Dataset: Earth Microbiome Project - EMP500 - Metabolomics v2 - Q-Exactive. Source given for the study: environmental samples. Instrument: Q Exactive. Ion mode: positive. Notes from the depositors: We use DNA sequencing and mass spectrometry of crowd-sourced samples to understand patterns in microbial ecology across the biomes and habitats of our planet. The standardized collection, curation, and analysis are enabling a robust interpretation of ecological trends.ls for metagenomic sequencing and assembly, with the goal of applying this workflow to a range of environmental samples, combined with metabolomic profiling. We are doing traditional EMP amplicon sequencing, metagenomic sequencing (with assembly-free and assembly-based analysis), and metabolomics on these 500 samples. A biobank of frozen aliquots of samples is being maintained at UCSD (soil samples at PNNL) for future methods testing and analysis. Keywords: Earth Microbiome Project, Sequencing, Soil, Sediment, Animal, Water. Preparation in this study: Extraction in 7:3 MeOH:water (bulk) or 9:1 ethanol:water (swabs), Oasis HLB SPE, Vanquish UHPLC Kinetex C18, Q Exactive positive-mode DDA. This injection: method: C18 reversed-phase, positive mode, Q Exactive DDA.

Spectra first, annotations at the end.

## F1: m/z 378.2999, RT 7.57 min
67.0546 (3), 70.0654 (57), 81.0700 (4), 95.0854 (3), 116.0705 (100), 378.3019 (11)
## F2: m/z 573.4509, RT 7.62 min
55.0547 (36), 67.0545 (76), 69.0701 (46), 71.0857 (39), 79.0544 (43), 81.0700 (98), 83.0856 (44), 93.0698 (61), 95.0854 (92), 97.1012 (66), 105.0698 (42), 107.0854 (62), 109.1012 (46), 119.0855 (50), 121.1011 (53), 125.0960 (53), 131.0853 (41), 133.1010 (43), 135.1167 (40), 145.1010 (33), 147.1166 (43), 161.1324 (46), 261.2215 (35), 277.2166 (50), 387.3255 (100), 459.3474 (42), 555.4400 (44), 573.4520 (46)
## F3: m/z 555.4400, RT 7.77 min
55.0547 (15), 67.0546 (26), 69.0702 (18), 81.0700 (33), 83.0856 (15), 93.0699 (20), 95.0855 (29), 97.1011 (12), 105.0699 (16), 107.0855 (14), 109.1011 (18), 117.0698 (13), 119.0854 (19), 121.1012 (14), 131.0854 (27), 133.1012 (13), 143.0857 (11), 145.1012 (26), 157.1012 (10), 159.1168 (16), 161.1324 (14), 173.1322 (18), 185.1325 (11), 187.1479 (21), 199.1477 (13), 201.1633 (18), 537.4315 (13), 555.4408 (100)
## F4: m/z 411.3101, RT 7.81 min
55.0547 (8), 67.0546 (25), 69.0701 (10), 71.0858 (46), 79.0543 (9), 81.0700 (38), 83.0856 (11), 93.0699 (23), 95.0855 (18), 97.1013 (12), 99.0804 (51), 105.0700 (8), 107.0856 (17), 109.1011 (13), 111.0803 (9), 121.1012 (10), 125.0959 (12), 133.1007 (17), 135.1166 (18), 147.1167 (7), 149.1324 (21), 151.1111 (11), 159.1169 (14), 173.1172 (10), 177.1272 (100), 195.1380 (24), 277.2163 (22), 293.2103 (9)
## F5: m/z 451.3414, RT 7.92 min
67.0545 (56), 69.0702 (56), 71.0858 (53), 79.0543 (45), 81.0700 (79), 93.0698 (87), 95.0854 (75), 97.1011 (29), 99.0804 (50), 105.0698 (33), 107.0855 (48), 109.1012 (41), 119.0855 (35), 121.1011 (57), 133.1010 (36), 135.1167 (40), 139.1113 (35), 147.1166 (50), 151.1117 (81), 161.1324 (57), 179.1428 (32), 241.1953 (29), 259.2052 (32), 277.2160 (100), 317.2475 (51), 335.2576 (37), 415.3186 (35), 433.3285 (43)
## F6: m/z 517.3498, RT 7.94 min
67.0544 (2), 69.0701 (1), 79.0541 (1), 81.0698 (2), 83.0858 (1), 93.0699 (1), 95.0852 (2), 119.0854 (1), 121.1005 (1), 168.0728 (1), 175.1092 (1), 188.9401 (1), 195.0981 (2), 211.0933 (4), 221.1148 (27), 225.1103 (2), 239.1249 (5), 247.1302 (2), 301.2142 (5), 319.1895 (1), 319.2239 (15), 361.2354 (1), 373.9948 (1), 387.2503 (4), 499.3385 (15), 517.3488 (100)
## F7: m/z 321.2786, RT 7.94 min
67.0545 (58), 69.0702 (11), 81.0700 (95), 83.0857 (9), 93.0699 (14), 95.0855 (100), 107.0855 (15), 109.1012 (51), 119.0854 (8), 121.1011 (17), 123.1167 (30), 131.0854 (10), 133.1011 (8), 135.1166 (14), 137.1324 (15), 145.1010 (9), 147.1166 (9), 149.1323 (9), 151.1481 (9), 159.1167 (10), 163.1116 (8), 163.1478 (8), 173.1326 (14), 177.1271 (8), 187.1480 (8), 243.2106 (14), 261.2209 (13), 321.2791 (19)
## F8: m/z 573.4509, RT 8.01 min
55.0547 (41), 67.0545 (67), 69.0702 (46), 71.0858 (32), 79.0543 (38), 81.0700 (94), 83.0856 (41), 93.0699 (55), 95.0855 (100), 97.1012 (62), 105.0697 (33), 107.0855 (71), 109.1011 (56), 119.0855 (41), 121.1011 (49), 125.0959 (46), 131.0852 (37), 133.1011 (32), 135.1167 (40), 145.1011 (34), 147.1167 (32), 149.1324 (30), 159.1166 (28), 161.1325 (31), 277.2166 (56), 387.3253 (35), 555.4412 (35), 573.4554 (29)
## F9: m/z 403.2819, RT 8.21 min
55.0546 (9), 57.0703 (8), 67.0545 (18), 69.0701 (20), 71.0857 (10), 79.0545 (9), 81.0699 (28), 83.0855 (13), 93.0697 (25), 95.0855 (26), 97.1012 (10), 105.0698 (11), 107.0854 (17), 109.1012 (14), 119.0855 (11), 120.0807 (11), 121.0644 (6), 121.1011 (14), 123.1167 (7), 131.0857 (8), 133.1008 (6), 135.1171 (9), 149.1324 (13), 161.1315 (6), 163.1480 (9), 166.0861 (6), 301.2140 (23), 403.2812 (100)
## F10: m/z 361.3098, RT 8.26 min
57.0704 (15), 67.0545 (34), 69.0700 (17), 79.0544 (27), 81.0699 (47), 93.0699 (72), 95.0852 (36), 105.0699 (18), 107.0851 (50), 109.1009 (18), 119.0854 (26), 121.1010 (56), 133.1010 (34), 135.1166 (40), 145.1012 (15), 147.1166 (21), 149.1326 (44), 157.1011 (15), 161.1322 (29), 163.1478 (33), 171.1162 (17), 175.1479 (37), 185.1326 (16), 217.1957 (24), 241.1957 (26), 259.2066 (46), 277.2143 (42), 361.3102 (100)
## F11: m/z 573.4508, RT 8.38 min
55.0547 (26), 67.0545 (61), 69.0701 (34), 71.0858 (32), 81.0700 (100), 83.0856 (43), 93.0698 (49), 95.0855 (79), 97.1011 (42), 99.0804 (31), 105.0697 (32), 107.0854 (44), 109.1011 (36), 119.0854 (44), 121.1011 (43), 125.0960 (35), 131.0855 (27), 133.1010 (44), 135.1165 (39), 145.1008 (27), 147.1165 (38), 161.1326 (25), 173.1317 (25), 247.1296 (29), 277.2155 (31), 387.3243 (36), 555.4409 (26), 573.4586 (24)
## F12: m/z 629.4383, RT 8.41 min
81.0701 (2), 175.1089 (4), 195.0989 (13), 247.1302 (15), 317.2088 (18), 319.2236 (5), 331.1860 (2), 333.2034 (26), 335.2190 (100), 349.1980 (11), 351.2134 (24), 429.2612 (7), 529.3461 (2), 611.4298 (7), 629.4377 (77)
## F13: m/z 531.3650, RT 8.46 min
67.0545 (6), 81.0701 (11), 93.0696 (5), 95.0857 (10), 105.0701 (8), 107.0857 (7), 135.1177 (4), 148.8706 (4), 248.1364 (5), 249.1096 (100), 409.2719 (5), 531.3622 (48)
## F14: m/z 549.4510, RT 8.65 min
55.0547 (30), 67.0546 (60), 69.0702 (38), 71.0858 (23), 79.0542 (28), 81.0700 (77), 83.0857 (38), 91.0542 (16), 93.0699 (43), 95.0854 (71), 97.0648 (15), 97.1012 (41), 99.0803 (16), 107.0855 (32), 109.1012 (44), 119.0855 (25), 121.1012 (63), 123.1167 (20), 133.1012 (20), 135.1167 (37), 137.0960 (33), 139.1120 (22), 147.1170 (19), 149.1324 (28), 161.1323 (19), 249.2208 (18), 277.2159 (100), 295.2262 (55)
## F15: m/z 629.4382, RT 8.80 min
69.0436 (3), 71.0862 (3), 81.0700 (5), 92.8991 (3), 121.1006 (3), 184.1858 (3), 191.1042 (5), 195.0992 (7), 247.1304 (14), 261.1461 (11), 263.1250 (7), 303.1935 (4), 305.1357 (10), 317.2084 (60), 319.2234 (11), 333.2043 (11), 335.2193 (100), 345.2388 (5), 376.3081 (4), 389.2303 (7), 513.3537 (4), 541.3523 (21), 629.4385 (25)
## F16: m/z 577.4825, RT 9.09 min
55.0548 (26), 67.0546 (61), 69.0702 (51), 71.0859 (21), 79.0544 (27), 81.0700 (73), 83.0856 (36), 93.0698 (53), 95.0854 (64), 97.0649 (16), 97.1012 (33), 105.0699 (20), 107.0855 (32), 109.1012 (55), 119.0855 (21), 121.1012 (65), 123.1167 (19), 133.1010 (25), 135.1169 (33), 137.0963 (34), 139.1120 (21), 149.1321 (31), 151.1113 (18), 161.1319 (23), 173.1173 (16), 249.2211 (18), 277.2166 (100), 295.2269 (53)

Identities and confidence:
F1 (378.2999): Level 3: related to the [M+H-H2O]+ ion of 3-hydroxyhexadecanoyl proline, CCCCCCCCCCCCCC(O)CC(=O)N1CCCC1C(=O)O, with +C2H2 (+26.0157 Da). 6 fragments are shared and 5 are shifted. Ion formula C23H40NO3+. Probably C2H2 more (two carbons and a double bond); the site is not known.
Annotated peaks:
  378.3019 C23H40NO3+ precursor
  116.0705 C5H10NO2+
  95.0854 C7H11+
  81.0700 C6H9+
  70.0654 C4H8N+
  67.0546 C5H7+
F2 (573.4509): Best ion formula, uncertain: C36H61O5+. This ion alone may not settle the call. (p = 0.84).
Annotated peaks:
  573.4520 C36H61O5+ precursor
  555.4400 C36H59O4+ (H2O lost)
  459.3474 C29H47O4+
  387.3255 C26H43O2+
  277.2166 C18H29O2+
  261.2215 C18H29O+
  161.1324 C12H17+
  147.1166 C11H15+
  145.1010 C11H13+
  135.1167 C10H15+
  133.1010 C10H13+
  131.0853 C10H11+
  125.0960 C8H13O+
  119.0855 C9H11+
  109.1012 C8H13+
  107.0854 C8H11+
  105.0698 C8H9+
  97.1012 C7H13+
  95.0854 C7H11+
  93.0698 C7H9+
  83.0856 C6H11+
  81.0700 C6H9+
  79.0544 C6H7+
  71.0857 C5H11+
  69.0701 C5H9+
  67.0545 C5H7+
  55.0547 C4H7+
F3 (555.4400): Ion formula C36H59O4+; adduct and structure open.
Annotated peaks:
  555.4408 C36H59O4+ precursor
  537.4315 C36H57O3+ (H2O lost)
  201.1633 C15H21+
  199.1477 C15H19+
  187.1479 C14H19+
  185.1325 C14H17+
  173.1322 C13H17+
  161.1324 C12H17+
  159.1168 C12H15+
  157.1012 C12H13+
  145.1012 C11H13+
  143.0857 C11H11+
  133.1012 C10H13+
  131.0854 C10H11+
  119.0854 C9H11+
  117.0698 C9H9+
  109.1011 C8H13+
  107.0855 C8H11+
  105.0699 C8H9+
  97.1011 C7H13+
  95.0855 C7H11+
  93.0699 C7H9+
  83.0856 C6H11+
  81.0700 C6H9+
  69.0702 C5H9+
  67.0546 C5H7+
  55.0547 C4H7+
F4 (411.3101): Ion formula C24H43O5+; adduct and structure open. This ion alone may not settle the call. (p = 0.93).
Annotated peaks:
  293.2103 C18H29O3+
  277.2163 C18H29O2+
  195.1380 C12H19O2+
  177.1272 C12H17O+
  173.1172 C9H17O3+
  159.1169 C12H15+
  151.1111 C10H15O+
  149.1324 C11H17+
  147.1167 C11H15+
  135.1166 C10H15+
  133.1007 C10H13+
  125.0959 C8H13O+
  111.0803 C7H11O+
  109.1011 C8H13+
  107.0856 C8H11+
  105.0700 C8H9+
  99.0804 C6H11O+
  97.1013 C7H13+
  95.0855 C7H11+
  93.0699 C7H9+
  83.0856 C6H11+
  81.0700 C6H9+
  79.0543 C6H7+
  71.0858 C5H11+
  69.0701 C5H9+
  67.0546 C5H7+
  55.0547 C4H7+
F5 (451.3414): Best ion formula, uncertain: C27H47O5+.
Annotated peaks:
  335.2576 C21H35O3+
  317.2475 C21H33O2+
  277.2160 C18H29O2+
  259.2052 C18H27O+
  241.1953 C18H25+
  179.1428 C12H19O+
  161.1324 C12H17+
  151.1117 C10H15O+
  147.1166 C11H15+
  139.1113 C9H15O+
  135.1167 C10H15+
  133.1010 C10H13+
  119.0855 C9H11+
  109.1012 C8H13+
  107.0855 C8H11+
  105.0698 C8H9+
  99.0804 C6H11O+
  97.1011 C7H13+
  95.0854 C7H11+
  93.0698 C7H9+
  81.0700 C6H9+
  79.0543 C6H7+
  71.0858 C5H11+
  69.0702 C5H9+
  67.0545 C5H7+
F6 (517.3498): Ion C29H50NaO6+, likely [M+Na]+ of C29H50O6; structure open. (p = 0.97).
Annotated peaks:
  517.3488 C29H50NaO6+ precursor
  499.3385 C29H48NaO5+ (H2O lost)
  387.2503 C22H36NaO4+
  361.2354 C20H34NaO4+
  319.2239 C18H32NaO3+
  319.1895 C19H27O4+
  301.2142 C18H30NaO2+
  247.1302 C13H20NaO3+
  239.1249 C11H20NaO4+
  225.1103 C10H18NaO4+
  221.1148 C11H18NaO3+
  211.0933 C9H16NaO4+
  195.0981 C9H16NaO3+
  95.0852 C7H11+
  83.0858 C6H11+
  81.0698 C6H9+
  67.0544 C5H7+
F7 (321.2786): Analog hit: FA 18:3 | [M+H]+ | delta +42.0470 | +C3H6. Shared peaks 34, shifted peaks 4. That gives C21H36O2 ([M+H]+). Probably C3H6 more (longer chain); the site is not known.
Annotated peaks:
  321.2791 C21H37O2+ precursor
  261.2209 C18H29O+ (C3H8O lost)
  243.2106 C18H27+ (C3H10O2 lost)
  177.1271 C12H17O+
  173.1326 C13H17+
  163.1478 C12H19+
  163.1116 C11H15O+
  159.1167 C12H15+
  151.1481 C11H19+
  149.1323 C11H17+
  147.1166 C11H15+
  145.1010 C11H13+
  137.1324 C10H17+
  135.1166 C10H15+
  133.1011 C10H13+
  131.0854 C10H11+
  123.1167 C9H15+
  119.0854 C9H11+
  109.1012 C8H13+
  107.0855 C8H11+
  95.0855 C7H11+
  93.0699 C7H9+
  83.0857 C6H11+
  81.0700 C6H9+
  69.0702 C5H9+
  67.0545 C5H7+
F8 (573.4509): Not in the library, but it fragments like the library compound (CC(=O)OC(C)(C)C1CCC(C)(C2CCC3(C)C2CCC2C4(C)CCC(O)C(C)(C)C4CCC23C)O1) offset by +70.0419 = +C4H6O. (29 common, 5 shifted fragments) Formula C36H60O5, [M+H]+. The scaffold is a hypothesis.
Annotated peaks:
  573.4554 C36H61O5+ precursor
  555.4412 C36H59O4+ (H2O lost)
  277.2166 C18H29O2+
  161.1325 C12H17+
  159.1166 C12H15+
  149.1324 C11H17+
  147.1167 C11H15+
  145.1011 C11H13+
  135.1167 C10H15+
  133.1011 C10H13+
  125.0959 C8H13O+
  119.0855 C9H11+
  109.1011 C8H13+
  107.0855 C8H11+
  105.0697 C8H9+
  97.1012 C7H13+
  95.0855 C7H11+
  93.0699 C7H9+
  83.0856 C6H11+
  81.0700 C6H9+
  69.0702 C5H9+
  67.0545 C5H7+
  55.0547 C4H7+
F9 (403.2819): Formula C23H40O4 ([M+Na]+), rings plus double bonds: 4. No structure assigned.
Annotated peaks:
  403.2812 C23H40NaO4+ precursor
  301.2140 C18H30NaO2+
  163.1480 C12H19+
  161.1315 C12H17+
  149.1324 C11H17+
  135.1171 C10H15+
  133.1008 C10H13+
  131.0857 C10H11+
  123.1167 C9H15+
  121.0644 C8H9O+
  119.0855 C9H11+
  109.1012 C8H13+
  107.0854 C8H11+
  105.0698 C8H9+
  97.1012 C7H13+
  95.0855 C7H11+
  93.0697 C7H9+
  83.0855 C6H11+
  81.0699 C6H9+
  79.0545 C6H7+
  71.0857 C5H11+
  69.0701 C5H9+
  67.0545 C5H7+
  57.0703 C4H9+
  55.0546 C4H7+
F10 (361.3098): Ion formula C24H41O2+; adduct and structure open. Class: Fatty Acyls. (p = 1.00).
Annotated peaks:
  361.3102 C24H41O2+ precursor
  217.1957 C16H25+
  185.1326 C14H17+
  175.1479 C13H19+
  171.1162 C13H15+
  163.1478 C12H19+
  161.1322 C12H17+
  157.1011 C12H13+
  149.1326 C11H17+
  147.1166 C11H15+
  145.1012 C11H13+
  135.1166 C10H15+
  133.1010 C10H13+
  119.0854 C9H11+
  109.1009 C8H13+
  107.0851 C8H11+
  105.0699 C8H9+
  95.0852 C7H11+
  93.0699 C7H9+
  81.0699 C6H9+
  79.0544 C6H7+
  69.0700 C5H9+
  67.0545 C5H7+
  57.0704 C4H9+
F11 (573.4508): Best ion formula, uncertain: C36H61O5+. This ion alone may not settle the call.
Annotated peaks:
  555.4409 C36H59O4+ (H2O lost)
  277.2155 C18H29O2+
  173.1317 C13H17+
  161.1326 C12H17+
  147.1165 C11H15+
  145.1008 C11H13+
  135.1165 C10H15+
  133.1010 C10H13+
  131.0855 C10H11+
  125.0960 C8H13O+
  119.0854 C9H11+
  109.1011 C8H13+
  107.0854 C8H11+
  105.0697 C8H9+
  99.0804 C6H11O+
  97.1011 C7H13+
  95.0855 C7H11+
  93.0698 C7H9+
  83.0856 C6H11+
  81.0700 C6H9+
  71.0858 C5H11+
  69.0701 C5H9+
  67.0545 C5H7+
  55.0547 C4H7+
F12 (629.4383): Ion C36H62NaO7+, likely [M+Na]+ of C36H62O7; structure open.
Ranked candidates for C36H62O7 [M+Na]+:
  CCCCCC1OC1CC=CCCCCCCCC(=O)OOC(=O)CCCCCCCC1OC1CC1OC1CCCCC (in silico) (0.09)
  CCCCCC1OC1CC=CCCCCCCCC(=O)OOOC(=O)CCCCCCCC=CCC1OC1CCCCC (in silico) (0.07)
  something else (0.84)
Annotated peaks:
  629.4377 C36H62NaO7+ precursor
  429.2612 C24H38NaO5+
  351.2134 C18H32NaO5+
  349.1980 C18H30NaO5+
  335.2190 C18H32NaO4+
  333.2034 C18H30NaO4+
  319.2236 C18H32NaO3+
  317.2088 C18H30NaO3+
  247.1302 C13H20NaO3+
  195.0989 C9H16NaO3+
  175.1089 C10H16NaO+
F13 (531.3650): Ion C30H52NaO6+, likely [M+Na]+ of C30H52O6; structure open. (p = 0.94).
Ranked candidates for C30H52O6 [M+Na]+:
  CCCCCCCCC=CCCCCCCCC(=O)OC1CC(CCC)OC(=O)CC(O)C=CC1O (in silico) (0.07)
  CCCCCCCCC=CCCCCCCCC(=O)OC1C=CC(O)C(O)CC(CCC)OC(=O)C1 (in silico) (0.03)
  something else (0.90)
Annotated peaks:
  531.3622 C30H52NaO6+ precursor
  249.1096 C12H18NaO4+
  135.1177 C10H15+
  107.0857 C8H11+
  105.0701 C8H9+
  95.0857 C7H11+
  93.0696 C7H9+
  81.0701 C6H9+
  67.0545 C5H7+
F14 (549.4510): Level 4: C34H61O5+.
Annotated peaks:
  295.2262 C18H31O3+
  277.2159 C18H29O2+
  249.2208 C17H29O+
  161.1323 C12H17+
  149.1324 C11H17+
  147.1170 C11H15+
  139.1120 C9H15O+
  137.0960 C9H13O+
  135.1167 C10H15+
  133.1012 C10H13+
  123.1167 C9H15+
  119.0855 C9H11+
  109.1012 C8H13+
  107.0855 C8H11+
  99.0803 C6H11O+
  97.1012 C7H13+
  97.0648 C6H9O+
  95.0854 C7H11+
  93.0699 C7H9+
  91.0542 C7H7+
  83.0857 C6H11+
  81.0700 C6H9+
  79.0542 C6H7+
  71.0858 C5H11+
  69.0702 C5H9+
  67.0546 C5H7+
  55.0547 C4H7+
F15 (629.4382): Ion C36H62NaO7+, likely [M+Na]+ of C36H62O7; structure open.
Ranked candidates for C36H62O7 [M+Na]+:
  CCCCCC1OC1CC=CCCCCCCCC(=O)OOC(=O)CCCCCCCC1OC1CC1OC1CCCCC (in silico) (0.09)
  CCCCCC1OC1CC=CCCCCCCCC(=O)OOOC(=O)CCCCCCCC=CCC1OC1CCCCC (in silico) (0.07)
  something else (0.84)
Annotated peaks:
  629.4385 C36H62NaO7+ precursor
  389.2303 C21H34NaO5+
  345.2388 C20H34NaO3+
  335.2193 C18H32NaO4+
  333.2043 C18H30NaO4+
  319.2234 C18H32NaO3+
  317.2084 C18H30NaO3+
  305.1357 C15H22NaO5+
  263.1250 C13H20NaO4+
  261.1461 C14H22NaO3+
  247.1304 C13H20NaO3+
  195.0992 C9H16NaO3+
  191.1042 C10H16NaO2+
  81.0700 C6H9+
F16 (577.4825): Best ion formula, uncertain: C36H65O5+. (p = 0.56).
Annotated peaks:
  295.2269 C18H31O3+
  277.2166 C18H29O2+
  249.2211 C17H29O+
  173.1173 C9H17O3+
  161.1319 C12H17+
  151.1113 C10H15O+
  149.1321 C11H17+
  139.1120 C9H15O+
  137.0963 C9H13O+
  135.1169 C10H15+
  133.1010 C10H13+
  123.1167 C9H15+
  119.0855 C9H11+
  109.1012 C8H13+
  107.0855 C8H11+
  105.0699 C8H9+
  97.1012 C7H13+
  97.0649 C6H9O+
  95.0854 C7H11+
  93.0698 C7H9+
  83.0856 C6H11+
  81.0700 C6H9+
  79.0544 C6H7+
  71.0859 C5H11+
  69.0702 C5H9+
  67.0546 C5H7+
  55.0548 C4H7+
